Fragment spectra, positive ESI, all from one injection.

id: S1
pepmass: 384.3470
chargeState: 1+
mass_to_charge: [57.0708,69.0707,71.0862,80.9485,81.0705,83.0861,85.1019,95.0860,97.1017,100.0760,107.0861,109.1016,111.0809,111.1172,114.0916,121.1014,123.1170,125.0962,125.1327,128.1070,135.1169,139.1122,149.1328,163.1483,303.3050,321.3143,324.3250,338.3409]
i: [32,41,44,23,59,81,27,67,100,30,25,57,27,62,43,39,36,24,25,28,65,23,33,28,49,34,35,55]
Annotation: C23H46NO3+; most likely C23H45NO3 as [M+H]+. No structure assigned. Confidence 0.96. Observed at 14.8 min.

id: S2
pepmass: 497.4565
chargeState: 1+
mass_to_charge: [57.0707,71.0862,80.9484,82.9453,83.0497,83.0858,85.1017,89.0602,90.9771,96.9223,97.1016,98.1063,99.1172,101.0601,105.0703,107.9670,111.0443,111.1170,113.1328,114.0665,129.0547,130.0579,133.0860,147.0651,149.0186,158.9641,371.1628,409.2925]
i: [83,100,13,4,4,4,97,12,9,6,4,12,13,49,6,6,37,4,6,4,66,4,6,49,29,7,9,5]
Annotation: Level 4: C31H60O4 | [M+H]+. Observed at 14.8 min.

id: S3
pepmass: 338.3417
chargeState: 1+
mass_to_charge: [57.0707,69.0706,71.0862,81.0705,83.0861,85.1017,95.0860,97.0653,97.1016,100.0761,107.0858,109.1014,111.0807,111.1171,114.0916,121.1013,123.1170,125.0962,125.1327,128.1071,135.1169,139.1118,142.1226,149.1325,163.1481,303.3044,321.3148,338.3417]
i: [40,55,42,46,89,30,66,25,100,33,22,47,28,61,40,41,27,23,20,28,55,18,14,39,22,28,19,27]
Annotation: The ion is C22H44NO+. Confidence 1.00. Observed at 14.9 min.

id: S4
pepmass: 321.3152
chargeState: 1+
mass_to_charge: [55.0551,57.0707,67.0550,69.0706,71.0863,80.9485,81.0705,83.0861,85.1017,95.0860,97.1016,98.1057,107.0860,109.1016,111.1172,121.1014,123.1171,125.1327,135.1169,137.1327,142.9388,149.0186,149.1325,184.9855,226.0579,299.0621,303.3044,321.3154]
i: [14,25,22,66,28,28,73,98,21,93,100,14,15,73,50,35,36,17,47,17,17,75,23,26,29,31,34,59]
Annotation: The ion is C22H41O+. Confidence 0.99. Observed at 15.0 min.

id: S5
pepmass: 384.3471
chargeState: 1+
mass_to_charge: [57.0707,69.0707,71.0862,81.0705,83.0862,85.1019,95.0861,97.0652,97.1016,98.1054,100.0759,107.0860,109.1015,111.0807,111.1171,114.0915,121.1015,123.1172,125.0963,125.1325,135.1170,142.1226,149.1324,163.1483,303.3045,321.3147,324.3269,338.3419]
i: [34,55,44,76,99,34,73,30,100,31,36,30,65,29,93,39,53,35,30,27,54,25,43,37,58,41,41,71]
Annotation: C23H46NO3+; most likely C23H45NO3 as [M+H]+. No structure assigned. Confidence 0.96. Observed at 15.0 min.

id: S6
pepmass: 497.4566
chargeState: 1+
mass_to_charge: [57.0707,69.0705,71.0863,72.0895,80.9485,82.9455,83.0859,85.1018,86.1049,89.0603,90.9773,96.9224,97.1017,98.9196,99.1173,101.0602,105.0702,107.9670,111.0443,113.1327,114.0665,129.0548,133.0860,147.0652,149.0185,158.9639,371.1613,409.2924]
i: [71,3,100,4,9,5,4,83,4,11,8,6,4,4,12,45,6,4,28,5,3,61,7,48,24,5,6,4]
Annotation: Formula C31H60O4 ([M+H]+), rings plus double bonds: 2. No structure assigned. Observed at 15.0 min.

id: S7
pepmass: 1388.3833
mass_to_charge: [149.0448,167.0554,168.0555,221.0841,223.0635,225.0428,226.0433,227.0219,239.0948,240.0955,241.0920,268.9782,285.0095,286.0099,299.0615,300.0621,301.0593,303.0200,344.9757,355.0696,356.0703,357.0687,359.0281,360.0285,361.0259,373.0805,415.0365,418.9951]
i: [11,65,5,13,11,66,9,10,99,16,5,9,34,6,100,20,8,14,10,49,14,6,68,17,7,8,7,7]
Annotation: Not annotated. Observed at 15.1 min.

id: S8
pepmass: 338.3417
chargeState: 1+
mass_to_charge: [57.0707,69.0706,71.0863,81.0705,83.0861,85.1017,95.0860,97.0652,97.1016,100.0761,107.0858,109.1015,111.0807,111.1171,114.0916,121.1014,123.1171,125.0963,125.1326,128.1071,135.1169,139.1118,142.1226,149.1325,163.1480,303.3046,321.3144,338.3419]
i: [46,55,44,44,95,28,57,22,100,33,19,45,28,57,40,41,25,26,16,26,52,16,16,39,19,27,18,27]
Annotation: The ion is C22H44NO+. Likely class: Fatty Acyls. Confidence 0.98. Observed at 15.1 min.

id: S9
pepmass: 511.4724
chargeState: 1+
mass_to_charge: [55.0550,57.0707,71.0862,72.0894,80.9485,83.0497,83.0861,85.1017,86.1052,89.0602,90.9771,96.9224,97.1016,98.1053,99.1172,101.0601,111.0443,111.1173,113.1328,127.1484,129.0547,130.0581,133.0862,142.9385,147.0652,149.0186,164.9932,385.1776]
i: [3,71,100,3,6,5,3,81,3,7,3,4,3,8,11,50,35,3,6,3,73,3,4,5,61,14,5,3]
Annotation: The ion is C32H63O4+. Confidence 0.98. Observed at 15.1 min.

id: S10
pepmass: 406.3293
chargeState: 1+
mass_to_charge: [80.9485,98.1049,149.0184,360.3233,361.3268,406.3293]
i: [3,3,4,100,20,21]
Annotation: The ion is C23H45NNaO3+. Another ion of the same compound would help confirm this. Confidence 0.97. Observed at 15.1 min.

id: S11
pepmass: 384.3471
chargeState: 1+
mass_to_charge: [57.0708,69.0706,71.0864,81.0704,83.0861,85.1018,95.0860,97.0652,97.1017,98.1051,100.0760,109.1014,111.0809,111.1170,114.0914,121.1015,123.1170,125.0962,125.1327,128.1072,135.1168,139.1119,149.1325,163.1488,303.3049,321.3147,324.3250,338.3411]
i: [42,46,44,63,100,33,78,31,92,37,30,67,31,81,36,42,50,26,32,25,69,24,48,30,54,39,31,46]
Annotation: C23H46NO3+; most likely C23H45NO3 as [M+H]+. No structure assigned. Confidence 0.97. Observed at 15.2 min.

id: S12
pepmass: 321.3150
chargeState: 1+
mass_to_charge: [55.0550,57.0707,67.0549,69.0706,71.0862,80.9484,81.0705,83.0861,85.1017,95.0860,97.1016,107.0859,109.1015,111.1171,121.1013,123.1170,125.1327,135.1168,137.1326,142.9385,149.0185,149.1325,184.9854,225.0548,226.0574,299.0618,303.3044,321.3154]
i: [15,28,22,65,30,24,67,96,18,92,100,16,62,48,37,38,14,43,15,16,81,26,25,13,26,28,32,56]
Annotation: The ion is C22H41O+. Confidence 0.99. Observed at 15.2 min.

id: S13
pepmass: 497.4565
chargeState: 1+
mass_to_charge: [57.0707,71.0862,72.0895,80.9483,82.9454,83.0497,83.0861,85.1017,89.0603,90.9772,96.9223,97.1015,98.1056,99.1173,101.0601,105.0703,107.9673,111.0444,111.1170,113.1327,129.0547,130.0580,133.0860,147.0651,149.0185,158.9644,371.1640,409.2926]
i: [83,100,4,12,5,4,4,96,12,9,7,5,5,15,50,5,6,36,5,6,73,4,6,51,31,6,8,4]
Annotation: Ion C31H61O4+; neutral C31H60O4, RDBE 2; structure open. Observed at 15.2 min.

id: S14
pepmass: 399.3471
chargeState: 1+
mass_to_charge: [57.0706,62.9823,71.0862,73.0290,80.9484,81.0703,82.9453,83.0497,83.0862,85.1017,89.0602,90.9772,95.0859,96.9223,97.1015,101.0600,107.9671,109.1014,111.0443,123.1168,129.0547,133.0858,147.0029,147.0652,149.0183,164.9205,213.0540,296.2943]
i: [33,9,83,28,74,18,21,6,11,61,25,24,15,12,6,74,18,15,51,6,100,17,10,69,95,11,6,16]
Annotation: C24H47O4+; most likely C24H46O4 as [M+H]+. No structure assigned. Likely class: Fatty Acyls. Confidence 0.98. Observed at 15.3 min.
Ranked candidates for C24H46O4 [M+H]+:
17% bis(7-methyloctyl) hexanedioate, CC(C)CCCCCCOC(=O)CCCCC(=O)OCCCCCCC(C)C
5% 6-(16-methylheptadecoxy)-6-oxohexanoic acid, CC(C)CCCCCCCCCCCCCCCOC(=O)CCCCC(=O)O
3% dinonyl hexanedioate, CCCCCCCCCOC(=O)CCCCC(=O)OCCCCCCCCC
3% 6-octadecoxy-6-oxohexanoic acid, CCCCCCCCCCCCCCCCCCOC(=O)CCCCC(=O)O
72% not listed

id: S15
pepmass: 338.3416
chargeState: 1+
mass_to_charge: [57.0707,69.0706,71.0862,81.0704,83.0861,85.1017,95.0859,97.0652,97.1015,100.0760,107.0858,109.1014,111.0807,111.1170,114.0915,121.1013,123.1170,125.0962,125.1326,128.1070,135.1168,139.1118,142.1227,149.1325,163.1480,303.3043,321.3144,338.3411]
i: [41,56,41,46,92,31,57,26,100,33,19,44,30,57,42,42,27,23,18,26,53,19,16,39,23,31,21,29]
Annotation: The ion is C22H44NO+. Likely class: Fatty Acyls. Confidence 0.99. Observed at 15.3 min.

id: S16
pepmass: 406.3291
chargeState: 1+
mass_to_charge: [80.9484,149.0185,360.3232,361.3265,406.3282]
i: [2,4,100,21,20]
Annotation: The ion is C23H45NNaO3+. Another ion of the same compound would help confirm this. Confidence 0.97. Observed at 15.3 min.

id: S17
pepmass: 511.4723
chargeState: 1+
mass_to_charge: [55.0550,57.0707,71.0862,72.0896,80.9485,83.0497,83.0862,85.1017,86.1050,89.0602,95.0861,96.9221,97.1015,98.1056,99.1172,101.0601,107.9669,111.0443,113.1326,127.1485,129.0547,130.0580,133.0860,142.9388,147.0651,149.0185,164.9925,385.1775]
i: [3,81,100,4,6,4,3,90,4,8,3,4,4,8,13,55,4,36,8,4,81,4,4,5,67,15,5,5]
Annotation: The ion is C32H63O4+. Likely class: Fatty Acyls. Confidence 0.98. Observed at 15.3 min.

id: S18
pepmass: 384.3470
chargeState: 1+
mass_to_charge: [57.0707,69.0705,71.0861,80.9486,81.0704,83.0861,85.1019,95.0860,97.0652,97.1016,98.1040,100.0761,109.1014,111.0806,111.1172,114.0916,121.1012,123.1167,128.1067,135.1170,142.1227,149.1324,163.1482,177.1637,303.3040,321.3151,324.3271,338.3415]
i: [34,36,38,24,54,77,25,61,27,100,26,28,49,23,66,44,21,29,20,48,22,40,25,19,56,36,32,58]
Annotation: C23H46NO3+; most likely C23H45NO3 as [M+H]+. No structure assigned. Confidence 0.96. Observed at 15.3 min.

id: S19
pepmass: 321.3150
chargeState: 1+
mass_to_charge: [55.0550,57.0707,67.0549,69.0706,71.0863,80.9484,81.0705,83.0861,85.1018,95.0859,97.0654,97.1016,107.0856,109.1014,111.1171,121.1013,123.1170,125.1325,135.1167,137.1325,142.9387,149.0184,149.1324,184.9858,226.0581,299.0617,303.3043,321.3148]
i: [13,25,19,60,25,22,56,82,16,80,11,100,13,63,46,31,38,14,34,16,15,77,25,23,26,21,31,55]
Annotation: The ion is C22H41O+. Confidence 0.99. Observed at 15.4 min.

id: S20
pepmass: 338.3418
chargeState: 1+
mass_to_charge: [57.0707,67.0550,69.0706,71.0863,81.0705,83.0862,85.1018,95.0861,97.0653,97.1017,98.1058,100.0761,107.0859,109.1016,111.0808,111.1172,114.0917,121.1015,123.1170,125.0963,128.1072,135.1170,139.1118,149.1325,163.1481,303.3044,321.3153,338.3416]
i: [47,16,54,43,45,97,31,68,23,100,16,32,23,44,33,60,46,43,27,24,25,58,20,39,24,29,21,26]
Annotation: The ion is C22H44NO+. Likely class: Fatty Acyls. Confidence 0.98. Observed at 15.5 min.

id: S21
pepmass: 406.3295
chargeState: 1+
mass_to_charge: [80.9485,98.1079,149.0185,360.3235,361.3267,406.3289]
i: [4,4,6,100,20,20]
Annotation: The ion is C23H45NNaO3+. Another ion of the same compound would help confirm this. Confidence 0.95. Observed at 15.5 min.

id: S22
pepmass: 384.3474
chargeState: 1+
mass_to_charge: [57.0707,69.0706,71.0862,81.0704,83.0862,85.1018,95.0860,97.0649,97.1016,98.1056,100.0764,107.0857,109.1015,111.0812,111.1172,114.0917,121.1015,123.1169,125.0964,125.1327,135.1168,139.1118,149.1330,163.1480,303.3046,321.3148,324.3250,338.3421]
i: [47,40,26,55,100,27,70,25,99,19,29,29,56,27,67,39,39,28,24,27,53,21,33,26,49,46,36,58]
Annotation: C23H46NO3+; most likely C23H45NO3 as [M+H]+. No structure assigned. Confidence 0.96. Observed at 15.5 min.

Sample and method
Acquired on: Q Exactive Plus
Run details: run type: pooled QC
Dataset: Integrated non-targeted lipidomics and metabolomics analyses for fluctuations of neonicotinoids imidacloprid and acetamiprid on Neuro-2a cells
